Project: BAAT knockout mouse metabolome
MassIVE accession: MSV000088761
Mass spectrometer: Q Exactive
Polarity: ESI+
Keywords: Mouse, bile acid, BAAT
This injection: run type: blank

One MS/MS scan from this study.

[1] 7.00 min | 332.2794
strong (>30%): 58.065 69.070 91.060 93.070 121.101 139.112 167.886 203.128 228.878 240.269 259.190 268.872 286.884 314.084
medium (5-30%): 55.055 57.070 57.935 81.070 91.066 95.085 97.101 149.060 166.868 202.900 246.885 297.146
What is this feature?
Composition C18H38NO4+; not identified further. Class: Fatty Acyls. (p = 0.99).
Assigned peaks: 55.055 C4H7+ | 57.070 C4H9+ | 69.070 C5H9+ | 81.070 C6H9+ | 93.070 C7H9+ | 95.085 C7H11+ | 97.101 C7H13+ | 121.101 C9H13+ | 139.112 C9H15O+ (C9H23NO3 lost) | 203.128 C10H19O4+ (C8H19N lost) | 240.269 C16H34N+ (C2H4O4 lost) | 259.190 C14H27O4+ (C4H11N lost)
